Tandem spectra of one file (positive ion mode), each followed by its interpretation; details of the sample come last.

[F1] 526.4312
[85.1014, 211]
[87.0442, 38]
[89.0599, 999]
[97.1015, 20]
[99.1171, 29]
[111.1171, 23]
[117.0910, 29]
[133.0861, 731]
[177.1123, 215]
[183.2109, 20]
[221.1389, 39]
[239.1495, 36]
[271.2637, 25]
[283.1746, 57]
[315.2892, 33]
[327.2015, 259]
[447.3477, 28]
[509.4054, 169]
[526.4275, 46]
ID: C27H60NO8+; most likely C27H56O8 as [M+NH4]+. No structure assigned. Class: Organooxygen compounds. Confidence 0.97. Retention time: 655 s.
Peak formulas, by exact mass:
  85.1014 = C6H13+
  283.1746 = C12H27O7+
  327.2015 = C14H31O8+ loss of C13H29N
  509.4054 = C27H57O8+ loss of NH3
  526.4275 = C27H60NO8+ (precursor)
Candidates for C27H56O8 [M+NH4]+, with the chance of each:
  CCCCCCCCCCCCCOCCOCCOCCOCCOCCOCCOCCO: 0.19
  CCCCCCCCCCCC(C)OCCOCCOCCOCCOCCOCCOCCO (in silico): 0.10
  something else: 0.71

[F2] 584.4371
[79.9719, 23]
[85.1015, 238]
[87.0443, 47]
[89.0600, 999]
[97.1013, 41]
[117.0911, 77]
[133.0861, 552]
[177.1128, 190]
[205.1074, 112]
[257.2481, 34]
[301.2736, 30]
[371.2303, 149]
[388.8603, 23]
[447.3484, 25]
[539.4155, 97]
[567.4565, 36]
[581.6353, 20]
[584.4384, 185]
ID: C29H62NO10+; most likely C29H58O10 as [M+NH4]+. No structure assigned. Class: Carboxylic acids and derivatives. Confidence 0.96. Retention time: 663 s.
Peak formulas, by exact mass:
  85.1015 = C6H13+
  87.0443 = C4H7O2+
  89.0600 = C4H9O2+
  97.1013 = C7H13+
  117.0911 = C6H13O2+
  133.0861 = C6H13O3+
  177.1128 = C8H17O4+
  205.1074 = C9H17O5+
  371.2303 = C16H35O9+
  539.4155 = C28H59O9+ loss of CH3NO
  584.4384 = C29H62NO10+ (precursor)
Candidates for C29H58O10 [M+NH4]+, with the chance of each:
  CCCCCCCCCCCCOCCOCCOCCOCCOCCOCCOCCOCCOC=O (in silico): 0.12
  CCCCCCCCCCCCOCCOCCOCCOCCOCCOCCOCCOCCC(=O)O: 0.03
  something else: 0.85

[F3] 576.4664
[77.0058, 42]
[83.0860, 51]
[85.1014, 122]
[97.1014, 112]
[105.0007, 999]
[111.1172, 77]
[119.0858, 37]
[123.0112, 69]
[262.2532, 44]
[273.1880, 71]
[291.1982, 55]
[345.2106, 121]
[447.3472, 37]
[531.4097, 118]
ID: C32H66NO5S+; most likely C32H62O5S as [M+NH4]+. No structure assigned. Confidence 0.94. Retention time: 668 s.
Peak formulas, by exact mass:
  77.0058 = C2H5OS+
  83.0860 = C6H11+
  85.1014 = C6H13+
  97.1014 = C7H13+
  105.0007 = C3H5O2S+
  111.1172 = C8H15+
  123.0112 = C3H7O3S+
  262.2532 = C18H32N+
  273.1880 = C15H29O2S+
  291.1982 = C15H31O3S+
  531.4097 = C30H59O5S+ loss of C2H7N

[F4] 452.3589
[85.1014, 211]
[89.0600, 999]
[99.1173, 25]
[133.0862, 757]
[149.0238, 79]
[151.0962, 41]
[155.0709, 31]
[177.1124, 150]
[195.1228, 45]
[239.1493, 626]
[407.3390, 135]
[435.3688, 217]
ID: C23H50NO7+; most likely C23H46O7 as [M+NH4]+. No structure assigned. Class: Carboxylic acids and derivatives. Confidence 0.93. Retention time: 665 s.
Peak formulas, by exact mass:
  85.1014 = C6H13+
  89.0600 = C4H9O2+
  133.0862 = C6H13O3+
  151.0962 = C6H15O4+
  177.1124 = C8H17O4+
  195.1228 = C8H19O5+
  239.1493 = C10H23O6+
  407.3390 = C22H47O6+ loss of CH3NO
Candidates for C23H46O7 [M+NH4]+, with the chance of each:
  C=CCCCCCCCCCOCCOCCOCCOCCOCCOCCO: 0.08
  CCCCCCCCCCCCOCCOCCOCCOCCOCCOC=O (in silico): 0.08
  something else: 0.84

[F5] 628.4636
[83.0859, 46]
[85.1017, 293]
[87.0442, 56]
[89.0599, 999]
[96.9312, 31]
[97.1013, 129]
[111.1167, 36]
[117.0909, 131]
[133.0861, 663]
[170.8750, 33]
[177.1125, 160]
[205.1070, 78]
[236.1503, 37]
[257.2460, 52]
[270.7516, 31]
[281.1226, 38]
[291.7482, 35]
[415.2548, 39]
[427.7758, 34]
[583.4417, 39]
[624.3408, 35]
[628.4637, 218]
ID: C31H66NO11+; most likely C31H62O11 as [M+NH4]+. No structure assigned. Class: Carboxylic acids and derivatives. Confidence 0.97. Retention time: 662 s.
Peak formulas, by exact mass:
  83.0859 = C6H11+
  85.1017 = C6H13+
  87.0442 = C4H7O2+
  89.0599 = C4H9O2+
  97.1013 = C7H13+
  117.0909 = C6H13O2+
  133.0861 = C6H13O3+
  177.1125 = C8H17O4+
  205.1070 = C9H17O5+
  628.4637 = C31H66NO11+ (precursor)
Candidates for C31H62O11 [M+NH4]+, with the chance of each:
  CCCCCCCCCCCCOCCOCCOCCOCCOCCOCCOCCOCCOCCC(=O)O: 0.08
  CCCCCCCCCCCCOCCOCCOCCOCCOCCOCCOCCOCCOCCOC=O (in silico): 0.04
  something else: 0.88

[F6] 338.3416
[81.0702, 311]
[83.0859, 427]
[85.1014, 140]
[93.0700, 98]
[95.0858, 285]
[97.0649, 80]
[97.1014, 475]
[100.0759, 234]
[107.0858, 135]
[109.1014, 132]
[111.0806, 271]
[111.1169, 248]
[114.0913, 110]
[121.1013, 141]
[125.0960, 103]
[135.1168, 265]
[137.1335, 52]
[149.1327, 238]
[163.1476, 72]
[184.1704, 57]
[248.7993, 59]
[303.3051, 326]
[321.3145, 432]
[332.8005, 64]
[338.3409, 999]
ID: Ion formula C22H44NO+; adduct and structure open. Class: Fatty Acyls. Confidence 1.00. Retention time: 691 s.
Peak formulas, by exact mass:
  81.0702 = C6H9+
  83.0859 = C6H11+
  85.1014 = C6H13+
  93.0700 = C7H9+
  95.0858 = C7H11+
  97.0649 = C6H9O+
  97.1014 = C7H13+
  100.0759 = C5H10NO+
  107.0858 = C8H11+
  109.1014 = C8H13+
  111.0806 = C7H11O+
  111.1169 = C8H15+
  114.0913 = C6H12NO+
  121.1013 = C9H13+
  125.0960 = C8H13O+
  135.1168 = C10H15+
  137.1335 = C10H17+
  149.1327 = C11H17+ loss of C11H27NO
  163.1476 = C12H19+ loss of C10H25NO
  184.1704 = C11H22NO+ loss of C11H22
  303.3051 = C22H39+ loss of H2O + NH3
  321.3145 = C22H41O+ loss of NH3
  338.3409 = C22H44NO+ (precursor)

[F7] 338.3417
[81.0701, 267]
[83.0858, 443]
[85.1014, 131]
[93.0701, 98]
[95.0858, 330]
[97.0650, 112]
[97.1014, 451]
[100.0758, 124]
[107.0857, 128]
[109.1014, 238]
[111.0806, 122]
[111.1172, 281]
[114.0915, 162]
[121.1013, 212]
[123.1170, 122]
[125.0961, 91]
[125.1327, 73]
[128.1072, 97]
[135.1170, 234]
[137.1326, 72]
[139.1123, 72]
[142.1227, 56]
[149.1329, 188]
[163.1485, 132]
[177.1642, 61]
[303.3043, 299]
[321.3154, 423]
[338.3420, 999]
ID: Ion formula C22H44NO+; adduct and structure open. Class: Fatty Acyls. Confidence 1.00. Retention time: 670 s.
Peak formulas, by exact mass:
  81.0701 = C6H9+
  83.0858 = C6H11+
  85.1014 = C6H13+
  93.0701 = C7H9+
  95.0858 = C7H11+
  97.0650 = C6H9O+
  97.1014 = C7H13+
  100.0758 = C5H10NO+
  107.0857 = C8H11+
  109.1014 = C8H13+
  111.0806 = C7H11O+
  111.1172 = C8H15+
  114.0915 = C6H12NO+
  121.1013 = C9H13+
  123.1170 = C9H15+
  125.0961 = C8H13O+
  125.1327 = C9H17+
  128.1072 = C7H14NO+
  135.1170 = C10H15+
  137.1326 = C10H17+
  139.1123 = C9H15O+ loss of C13H29N
  142.1227 = C8H16NO+ loss of C14H28
  149.1329 = C11H17+ loss of C11H27NO
  163.1485 = C12H19+ loss of C10H25NO
  177.1642 = C13H21+ loss of C9H23NO
  303.3043 = C22H39+ loss of H2O + NH3
  321.3154 = C22H41O+ loss of NH3
  338.3420 = C22H44NO+ (precursor)

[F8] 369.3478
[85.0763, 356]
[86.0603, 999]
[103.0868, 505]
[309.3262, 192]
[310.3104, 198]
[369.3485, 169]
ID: C22H45N2O2+; most likely C22H44N2O2 as [M+H]+. No structure assigned. Confidence 0.98. Retention time: 689 s.
Peak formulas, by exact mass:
  85.0763 = C4H9N2+
  86.0603 = C4H8NO+
  103.0868 = C4H11N2O+
  309.3262 = C20H41N2+ loss of C2H4O2
  310.3104 = C20H40NO+ loss of C2H5NO
  369.3485 = C22H45N2O2+ (precursor)
Candidates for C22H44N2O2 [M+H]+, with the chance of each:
  CCCCCCCCCCCCCCCCCC(=O)NCCNC(C)=O (in silico): 0.17
  something else: 0.83

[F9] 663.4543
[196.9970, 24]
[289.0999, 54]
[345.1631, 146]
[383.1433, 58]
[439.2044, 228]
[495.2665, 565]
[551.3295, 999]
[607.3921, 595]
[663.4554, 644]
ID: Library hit: Tris(2,4-di-tert-butylphenyl)phosphate; C42H63O4P; [M+H]+; CC(C)(C)c1ccc(OP(=O)(Oc2ccc(C(C)(C)C)cc2C(C)(C)C)Oc2ccc(C(C)(C)C)cc2C(C)(C)C)c(C(C)(C)C)c1. Compound class: Organic acids and derivatives > Organic phosphoric acids and derivatives. Retention time: 673 s.
Peak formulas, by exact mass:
  383.1433 = C22H24O4P+
  439.2044 = C26H32O4P+
  495.2665 = C30H40O4P+ loss of C12H24
  551.3295 = C34H48O4P+ loss of C8H16
  607.3921 = C38H56O4P+ loss of C4H8
  663.4554 = C42H64O4P+ (precursor)

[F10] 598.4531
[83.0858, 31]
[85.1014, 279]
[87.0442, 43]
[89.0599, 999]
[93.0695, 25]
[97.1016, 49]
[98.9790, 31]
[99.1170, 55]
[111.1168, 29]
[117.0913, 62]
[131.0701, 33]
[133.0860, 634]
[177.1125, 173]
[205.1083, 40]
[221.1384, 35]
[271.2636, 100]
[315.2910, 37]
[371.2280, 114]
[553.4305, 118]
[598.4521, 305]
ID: C30H64NO10+; most likely C30H60O10 as [M+NH4]+. No structure assigned. Confidence 0.96. Retention time: 674 s.
Peak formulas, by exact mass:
  85.1014 = C6H13+
  87.0442 = C4H7O2+
  89.0599 = C4H9O2+
  97.1016 = C7H13+
  99.1170 = C7H15+
  117.0913 = C6H13O2+
  133.0860 = C6H13O3+
  177.1125 = C8H17O4+
  205.1083 = C9H17O5+
  271.2636 = C17H35O2+
  371.2280 = C16H35O9+
  553.4305 = C29H61O9+ loss of CH3NO
  598.4521 = C30H64NO10+ (precursor)
Candidates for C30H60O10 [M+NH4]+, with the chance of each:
  CCCCCCCCCCCCCC(=O)OCCOCCOCCOCCOCCOCCOCCOCCO: 0.22
  something else: 0.78

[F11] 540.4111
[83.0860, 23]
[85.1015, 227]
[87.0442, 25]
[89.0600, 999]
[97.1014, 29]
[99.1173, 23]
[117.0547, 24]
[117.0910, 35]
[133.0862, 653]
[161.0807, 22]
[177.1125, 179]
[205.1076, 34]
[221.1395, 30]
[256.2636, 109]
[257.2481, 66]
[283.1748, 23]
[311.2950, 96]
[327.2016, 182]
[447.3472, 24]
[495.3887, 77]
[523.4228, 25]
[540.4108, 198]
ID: C27H58NO9+; most likely C27H54O9 as [M+NH4]+. No structure assigned. Class: Carboxylic acids and derivatives. Confidence 0.95. Retention time: 664 s.
Peak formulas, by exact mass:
  85.1015 = C6H13+
  89.0600 = C4H9O2+
  133.0862 = C6H13O3+
  177.1125 = C8H17O4+
  256.2636 = C16H34NO+
  257.2481 = C16H33O2+
  327.2016 = C14H31O8+
  495.3887 = C26H55O8+ loss of CH3NO
  540.4108 = C27H58NO9+ (precursor)

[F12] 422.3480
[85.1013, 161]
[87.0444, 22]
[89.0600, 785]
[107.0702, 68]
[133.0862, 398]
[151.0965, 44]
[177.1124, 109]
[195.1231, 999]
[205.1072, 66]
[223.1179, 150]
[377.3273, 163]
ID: C22H48NO6+; most likely C22H44O6 as [M+NH4]+. No structure assigned. Class: Carboxylic acids and derivatives. Confidence 0.94. Retention time: 674 s.
Peak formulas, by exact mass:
  85.1013 = C6H13+
  107.0702 = C4H11O3+
  151.0965 = C6H15O4+
  195.1231 = C8H19O5+
  205.1072 = C9H17O5+
  223.1179 = C9H19O6+ loss of C13H29N
  377.3273 = C21H45O5+ loss of CH3NO
Candidates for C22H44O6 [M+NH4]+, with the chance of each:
  CCCCCCCCCCCCCOCCOCCOCCOCCOC=O (in silico): 0.12
  something else: 0.88

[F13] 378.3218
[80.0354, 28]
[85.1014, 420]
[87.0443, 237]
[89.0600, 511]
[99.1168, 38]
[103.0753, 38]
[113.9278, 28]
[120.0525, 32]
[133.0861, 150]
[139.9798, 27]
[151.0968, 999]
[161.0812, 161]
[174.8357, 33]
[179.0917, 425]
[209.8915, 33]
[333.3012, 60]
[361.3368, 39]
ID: C20H44NO5+; most likely C20H40O5 as [M+NH4]+. No structure assigned. Confidence 0.94. Retention time: 673 s.
Peak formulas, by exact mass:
  85.1014 = C6H13+
  87.0443 = C4H7O2+
  151.0968 = C6H15O4+
  161.0812 = C7H13O4+
  179.0917 = C7H15O5+ loss of C13H29N
  333.3012 = C19H41O4+ loss of CH3NO
Candidates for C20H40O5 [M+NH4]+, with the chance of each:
  CCCCCCCCCCCCCOCCOCCOCCOC=O (in silico): 0.18
  something else: 0.82

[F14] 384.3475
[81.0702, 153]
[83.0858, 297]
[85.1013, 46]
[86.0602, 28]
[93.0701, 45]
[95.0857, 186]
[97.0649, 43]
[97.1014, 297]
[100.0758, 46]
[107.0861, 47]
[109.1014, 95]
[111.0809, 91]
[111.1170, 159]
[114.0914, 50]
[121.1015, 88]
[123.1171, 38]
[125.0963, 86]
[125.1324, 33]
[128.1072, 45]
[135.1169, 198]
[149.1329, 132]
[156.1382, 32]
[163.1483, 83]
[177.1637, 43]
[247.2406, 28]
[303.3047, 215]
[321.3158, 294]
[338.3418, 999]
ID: C23H46NO3+; most likely C23H45NO3 as [M+H]+. No structure assigned. Confidence 0.97. Retention time: 690 s.
Peak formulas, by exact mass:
  81.0702 = C6H9+
  83.0858 = C6H11+
  85.1013 = C6H13+
  93.0701 = C7H9+
  95.0857 = C7H11+
  97.0649 = C6H9O+
  97.1014 = C7H13+
  100.0758 = C5H10NO+
  107.0861 = C8H11+
  109.1014 = C8H13+
  111.0809 = C7H11O+
  111.1170 = C8H15+
  114.0914 = C6H12NO+
  121.1015 = C9H13+
  125.0963 = C8H13O+
  128.1072 = C7H14NO+
  135.1169 = C10H15+
  149.1329 = C11H17+
  163.1483 = C12H19+
  177.1637 = C13H21+
  303.3047 = C22H39+ loss of CH7NO3
  321.3158 = C22H41O+ loss of CH5NO2
  338.3418 = C22H44NO+ loss of CH2O2
Candidates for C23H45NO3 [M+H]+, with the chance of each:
  23-amino-23-oxotricosanoic acid, NC(=O)CCCCCCCCCCCCCCCCCCCCCC(=O)O: 0.14
  something else: 0.86

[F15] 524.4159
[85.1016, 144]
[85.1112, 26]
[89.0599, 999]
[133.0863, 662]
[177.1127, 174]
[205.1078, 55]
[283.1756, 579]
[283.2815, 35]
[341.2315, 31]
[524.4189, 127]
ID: Best ion formula, uncertain: C27H58NO8+. Confidence 0.83. Retention time: 685 s.
Peak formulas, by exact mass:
  85.1016 = C6H13+
  205.1078 = C9H17O5+
  283.1756 = C12H27O7+
  524.4189 = C27H58NO8+ (precursor)

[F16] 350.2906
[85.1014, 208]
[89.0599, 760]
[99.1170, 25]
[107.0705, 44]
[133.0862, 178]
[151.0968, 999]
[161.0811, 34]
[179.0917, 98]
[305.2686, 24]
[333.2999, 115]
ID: Best ion formula, uncertain: C18H40NO5+. Confidence 0.66. Retention time: 658 s.
Peak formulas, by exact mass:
  85.1014 = C6H13+
  107.0705 = C4H11O3+
  151.0968 = C6H15O4+ loss of C12H25NO
  179.0917 = C7H15O5+ loss of C11H25N

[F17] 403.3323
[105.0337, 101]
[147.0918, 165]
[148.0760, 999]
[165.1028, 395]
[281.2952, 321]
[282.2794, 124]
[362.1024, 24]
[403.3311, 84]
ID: C25H43N2O2+; most likely C25H42N2O2 as [M+H]+. No structure assigned. Class: Benzene and substituted derivatives. Confidence 0.99. Retention time: 681 s.
Peak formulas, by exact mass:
  105.0337 = C7H5O+
  147.0918 = C9H11N2+
  148.0760 = C9H10NO+
  165.1028 = C9H13N2O+
  281.2952 = C18H37N2+ loss of C7H6O2
  282.2794 = C18H36NO+ loss of C7H7NO
  403.3311 = C25H43N2O2+ (precursor)

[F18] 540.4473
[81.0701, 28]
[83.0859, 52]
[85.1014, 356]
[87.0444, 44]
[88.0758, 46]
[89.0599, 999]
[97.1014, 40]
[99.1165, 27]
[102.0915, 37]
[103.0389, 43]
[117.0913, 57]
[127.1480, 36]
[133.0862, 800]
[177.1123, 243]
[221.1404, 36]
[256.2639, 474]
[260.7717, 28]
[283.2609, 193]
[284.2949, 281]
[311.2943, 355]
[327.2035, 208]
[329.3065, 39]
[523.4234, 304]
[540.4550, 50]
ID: Ion formula C28H62NO8+; adduct and structure open. Class: Organooxygen compounds. Confidence 0.97. Retention time: 659 s.
Peak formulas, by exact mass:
  83.0859 = C6H11+
  85.1014 = C6H13+
  87.0444 = C4H7O2+
  103.0389 = C4H7O3+
  117.0913 = C6H13O2+
  256.2639 = C16H34NO+
  284.2949 = C18H38NO+
  327.2035 = C14H31O8+
  523.4234 = C28H59O8+ loss of NH3

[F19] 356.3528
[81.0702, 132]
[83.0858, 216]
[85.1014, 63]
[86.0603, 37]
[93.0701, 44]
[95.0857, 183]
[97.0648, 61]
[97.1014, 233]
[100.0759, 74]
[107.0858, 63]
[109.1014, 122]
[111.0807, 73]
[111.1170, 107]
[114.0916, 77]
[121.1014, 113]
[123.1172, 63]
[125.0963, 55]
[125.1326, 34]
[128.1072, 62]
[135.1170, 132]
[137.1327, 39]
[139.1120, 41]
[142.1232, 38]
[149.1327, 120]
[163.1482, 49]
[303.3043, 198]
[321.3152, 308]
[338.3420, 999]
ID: Ion formula C22H46NO2+; adduct and structure open. Class: Fatty Acyls. Confidence 1.00. Retention time: 671 s.
Peak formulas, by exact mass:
  81.0702 = C6H9+
  83.0858 = C6H11+
  85.1014 = C6H13+
  93.0701 = C7H9+
  95.0857 = C7H11+
  97.0648 = C6H9O+
  97.1014 = C7H13+
  100.0759 = C5H10NO+
  107.0858 = C8H11+
  109.1014 = C8H13+
  111.0807 = C7H11O+
  111.1170 = C8H15+
  114.0916 = C6H12NO+
  121.1014 = C9H13+
  123.1172 = C9H15+
  125.0963 = C8H13O+
  128.1072 = C7H14NO+
  135.1170 = C10H15+
  139.1120 = C9H15O+
  149.1327 = C11H17+
  163.1482 = C12H19+ loss of C10H27NO2
  303.3043 = C22H39+ loss of 2 H2O + NH3
  321.3152 = C22H41O+ loss of H2O + NH3
  338.3420 = C22H44NO+ loss of H2O

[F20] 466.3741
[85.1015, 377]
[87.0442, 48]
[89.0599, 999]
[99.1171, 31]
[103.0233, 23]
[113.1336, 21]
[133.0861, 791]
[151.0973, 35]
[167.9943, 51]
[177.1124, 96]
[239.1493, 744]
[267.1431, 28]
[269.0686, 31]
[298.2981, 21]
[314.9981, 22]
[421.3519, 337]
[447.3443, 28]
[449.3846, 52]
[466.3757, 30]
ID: C24H52NO7+; most likely C24H48O7 as [M+NH4]+. No structure assigned. Class: Carboxylic acids and derivatives. Confidence 0.95. Retention time: 670 s.
Peak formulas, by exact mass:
  85.1015 = C6H13+
  87.0442 = C4H7O2+
  239.1493 = C10H23O6+
  421.3519 = C23H49O6+ loss of CH3NO
  466.3757 = C24H52NO7+ (precursor)

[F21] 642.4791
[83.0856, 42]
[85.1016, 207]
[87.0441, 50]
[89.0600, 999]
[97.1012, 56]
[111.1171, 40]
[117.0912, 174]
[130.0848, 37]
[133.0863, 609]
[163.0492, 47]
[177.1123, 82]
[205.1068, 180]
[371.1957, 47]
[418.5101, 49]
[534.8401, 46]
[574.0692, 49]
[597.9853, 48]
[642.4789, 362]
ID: C32H68NO11+; most likely C32H64O11 as [M+NH4]+. No structure assigned. Class: Carboxylic acids and derivatives. Confidence 0.93. Retention time: 673 s.
Peak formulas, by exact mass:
  83.0856 = C6H11+
  85.1016 = C6H13+
  87.0441 = C4H7O2+
  89.0600 = C4H9O2+
  97.1012 = C7H13+
  117.0912 = C6H13O2+
  133.0863 = C6H13O3+
  177.1123 = C8H17O4+
  205.1068 = C9H17O5+
  642.4789 = C32H68NO11+ (precursor)

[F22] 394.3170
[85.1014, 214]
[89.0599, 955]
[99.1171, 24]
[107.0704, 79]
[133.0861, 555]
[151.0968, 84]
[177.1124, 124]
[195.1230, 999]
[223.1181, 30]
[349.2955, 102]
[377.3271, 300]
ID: C20H44NO6+; most likely C20H40O6 as [M+NH4]+. No structure assigned. Confidence 0.92. Retention time: 658 s.
Peak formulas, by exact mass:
  85.1014 = C6H13+
  89.0599 = C4H9O2+
  107.0704 = C4H11O3+
  133.0861 = C6H13O3+
  151.0968 = C6H15O4+
  177.1124 = C8H17O4+
  195.1230 = C8H19O5+ loss of C12H25NO
  349.2955 = C19H41O5+ loss of CH3NO
Candidates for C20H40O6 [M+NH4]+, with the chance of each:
  CCCCCCCCCCCOCCOCCOCCOCCOC=O (in silico): 0.11
  CCCCCCCCC=COCCOCCOCCOCCOCCO (in silico): 0.03
  something else: 0.86

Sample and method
MS platform: Q-Exactive
Study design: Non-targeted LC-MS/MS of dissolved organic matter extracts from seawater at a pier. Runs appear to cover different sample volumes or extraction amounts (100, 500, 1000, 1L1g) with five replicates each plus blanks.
Run type: blank
Method: Q-Exactive LC-MS/MS
Title: DOM Scripps Pier - 02162016
Tags: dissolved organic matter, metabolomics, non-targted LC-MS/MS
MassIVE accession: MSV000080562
